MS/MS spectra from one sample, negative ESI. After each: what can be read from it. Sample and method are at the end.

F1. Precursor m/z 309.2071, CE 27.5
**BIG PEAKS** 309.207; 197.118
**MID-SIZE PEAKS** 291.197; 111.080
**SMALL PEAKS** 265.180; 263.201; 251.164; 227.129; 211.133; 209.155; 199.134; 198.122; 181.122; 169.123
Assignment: The ion is C18H29O4-. Confidence 1.00.
Peak assignments: m/z 169.123 C10H17O2-; m/z 197.118 C11H17O3-; m/z 209.155 C13H21O2-; m/z 211.133 C12H19O3- loss of C6H10O; m/z 227.129 C12H19O4- loss of C6H10; m/z 263.201 C17H27O2- loss of CH2O2; m/z 291.197 C18H27O3- loss of H2O; m/z 309.207 C18H29O4- precursor

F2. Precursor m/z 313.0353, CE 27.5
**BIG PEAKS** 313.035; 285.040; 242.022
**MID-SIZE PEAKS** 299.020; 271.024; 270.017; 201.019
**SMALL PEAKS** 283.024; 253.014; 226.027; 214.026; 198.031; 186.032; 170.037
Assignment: The ion is C16H9O7-. Confidence 1.00.
Peak assignments: m/z 170.037 C11H6O2-•; m/z 186.032 C11H6O3-•; m/z 285.040 C15H9O6- loss of CO; m/z 313.035 C16H9O7- precursor

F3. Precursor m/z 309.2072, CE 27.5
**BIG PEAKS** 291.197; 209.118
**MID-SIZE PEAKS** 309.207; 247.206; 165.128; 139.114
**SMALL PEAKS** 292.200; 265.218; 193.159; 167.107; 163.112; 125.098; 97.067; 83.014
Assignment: The ion is C18H29O4-. Confidence 1.00.
Peak assignments: m/z 83.014 C4H3O2-; m/z 97.067 C6H9O-; m/z 125.098 C8H13O-; m/z 139.114 C9H15O-; m/z 163.112 C11H15O-; m/z 165.128 C11H17O-; m/z 167.107 C10H15O2-; m/z 193.159 C13H21O-; m/z 209.118 C12H17O3-; m/z 247.206 C17H27O- loss of CH2O3; m/z 265.218 C17H29O2- loss of CO2; m/z 291.197 C18H27O3- loss of H2O; m/z 309.207 C18H29O4- precursor

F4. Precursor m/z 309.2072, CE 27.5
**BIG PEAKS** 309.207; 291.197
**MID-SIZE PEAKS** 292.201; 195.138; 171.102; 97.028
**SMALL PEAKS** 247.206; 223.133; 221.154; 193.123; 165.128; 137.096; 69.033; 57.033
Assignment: The ion is C18H29O4-. Confidence 1.00.
Peak assignments: m/z 137.096 C9H13O-; m/z 165.128 C11H17O-; m/z 171.102 C9H15O3-; m/z 193.123 C12H17O2-; m/z 195.138 C12H19O2-; m/z 221.154 C14H21O2- loss of C4H8O2; m/z 223.133 C13H19O3- loss of C5H10O; m/z 247.206 C17H27O- loss of CH2O3; m/z 291.197 C18H27O3- loss of H2O; m/z 309.207 C18H29O4- precursor

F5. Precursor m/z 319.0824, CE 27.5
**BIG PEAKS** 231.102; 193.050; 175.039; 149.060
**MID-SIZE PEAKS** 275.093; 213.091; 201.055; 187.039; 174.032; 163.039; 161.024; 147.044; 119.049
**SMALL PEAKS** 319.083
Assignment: The ion is C16H15O7-. Confidence 0.99.
Peak assignments: m/z 147.044 C9H7O2-; m/z 149.060 C9H9O2-; m/z 161.024 C9H5O3-; m/z 163.039 C9H7O3-; m/z 174.032 C10H6O3-•; m/z 175.039 C10H7O3-; m/z 187.039 C11H7O3-; m/z 193.050 C10H9O4-; m/z 201.055 C12H9O3-; m/z 213.091 C14H13O2-; m/z 231.102 C14H15O3- loss of C2O4; m/z 275.093 C15H15O5- loss of CO2; m/z 319.083 C16H15O7- precursor

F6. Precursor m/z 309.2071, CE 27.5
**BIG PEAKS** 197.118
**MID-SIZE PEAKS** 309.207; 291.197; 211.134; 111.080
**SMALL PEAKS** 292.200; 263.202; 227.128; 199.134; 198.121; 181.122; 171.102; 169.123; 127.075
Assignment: The ion is C18H29O4-. Confidence 1.00.
Peak assignments: m/z 169.123 C10H17O2-; m/z 197.118 C11H17O3-; m/z 211.134 C12H19O3- loss of C6H10O; m/z 263.202 C17H27O2- loss of CH2O2; m/z 291.197 C18H27O3- loss of H2O; m/z 309.207 C18H29O4- precursor

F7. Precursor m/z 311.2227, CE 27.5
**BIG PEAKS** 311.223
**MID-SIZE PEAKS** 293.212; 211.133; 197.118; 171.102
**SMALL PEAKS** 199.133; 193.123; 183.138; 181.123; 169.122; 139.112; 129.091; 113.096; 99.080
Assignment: The ion is C18H31O4-. Confidence 1.00.
Peak assignments: m/z 169.122 C10H17O2-; m/z 171.102 C9H15O3-; m/z 181.123 C11H17O2-; m/z 183.138 C11H19O2-; m/z 193.123 C12H17O2-; m/z 197.118 C11H17O3-; m/z 199.133 C11H19O3-; m/z 211.133 C12H19O3-; m/z 293.212 C18H29O3- loss of H2O; m/z 311.223 C18H31O4- precursor

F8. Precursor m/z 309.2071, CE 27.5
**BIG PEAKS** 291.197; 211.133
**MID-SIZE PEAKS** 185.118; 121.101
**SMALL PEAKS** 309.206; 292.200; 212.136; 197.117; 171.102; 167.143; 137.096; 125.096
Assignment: The ion is C18H29O4-. Confidence 1.00.
Peak assignments: m/z 121.101 C9H13-; m/z 125.096 C8H13O-; m/z 171.102 C9H15O3-; m/z 185.118 C10H17O3-; m/z 211.133 C12H19O3- loss of C6H10O; m/z 291.197 C18H27O3- loss of H2O; m/z 309.206 C18H29O4- precursor

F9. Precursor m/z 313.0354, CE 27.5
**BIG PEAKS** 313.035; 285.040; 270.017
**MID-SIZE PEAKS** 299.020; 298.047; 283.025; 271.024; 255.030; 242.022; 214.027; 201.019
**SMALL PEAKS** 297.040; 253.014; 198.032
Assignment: Ion C16H9O7-, likely [M-H]- of C16H10O7; structure open. Confidence 0.98.
Peak assignments: m/z 285.040 C15H9O6- loss of CO; m/z 313.035 C16H9O7- precursor

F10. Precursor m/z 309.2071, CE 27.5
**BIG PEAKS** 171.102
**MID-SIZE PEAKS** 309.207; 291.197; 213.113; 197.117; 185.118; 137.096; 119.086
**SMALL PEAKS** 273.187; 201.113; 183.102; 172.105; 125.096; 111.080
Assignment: The ion is C18H29O4-. Class: Fatty Acyls. Confidence 1.00.
Peak assignments: m/z 119.086 C9H11-; m/z 137.096 C9H13O-; m/z 171.102 C9H15O3-; m/z 183.102 C10H15O3-; m/z 185.118 C10H17O3-; m/z 197.117 C11H17O3-; m/z 201.113 C10H17O4-; m/z 213.113 C11H17O4- loss of C7H12; m/z 291.197 C18H27O3- loss of H2O; m/z 309.207 C18H29O4- precursor

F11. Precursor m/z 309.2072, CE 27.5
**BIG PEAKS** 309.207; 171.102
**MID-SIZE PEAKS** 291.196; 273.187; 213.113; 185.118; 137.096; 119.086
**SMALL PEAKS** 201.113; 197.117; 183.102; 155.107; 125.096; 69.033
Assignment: The ion is C18H29O4-. Class: Fatty Acyls. Confidence 1.00.
Peak assignments: m/z 119.086 C9H11-; m/z 137.096 C9H13O-; m/z 155.107 C9H15O2-; m/z 171.102 C9H15O3-; m/z 185.118 C10H17O3-; m/z 197.117 C11H17O3-; m/z 201.113 C10H17O4-; m/z 213.113 C11H17O4- loss of C7H12; m/z 273.187 C18H25O2- loss of 2 H2O; m/z 291.196 C18H27O3- loss of H2O; m/z 309.207 C18H29O4- precursor

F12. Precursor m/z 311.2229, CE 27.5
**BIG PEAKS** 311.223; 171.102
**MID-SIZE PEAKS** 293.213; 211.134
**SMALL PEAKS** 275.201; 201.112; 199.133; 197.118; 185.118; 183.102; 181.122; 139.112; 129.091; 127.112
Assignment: The ion is C18H31O4-. Confidence 1.00.
Peak assignments: m/z 129.091 C7H13O2-; m/z 139.112 C9H15O-; m/z 171.102 C9H15O3-; m/z 181.122 C11H17O2-; m/z 183.102 C10H15O3-; m/z 185.118 C10H17O3-; m/z 197.118 C11H17O3-; m/z 199.133 C11H19O3-; m/z 201.112 C10H17O4-; m/z 211.134 C12H19O3-; m/z 275.201 C18H27O2- loss of 2 H2O; m/z 293.213 C18H29O3- loss of H2O; m/z 311.223 C18H31O4- precursor
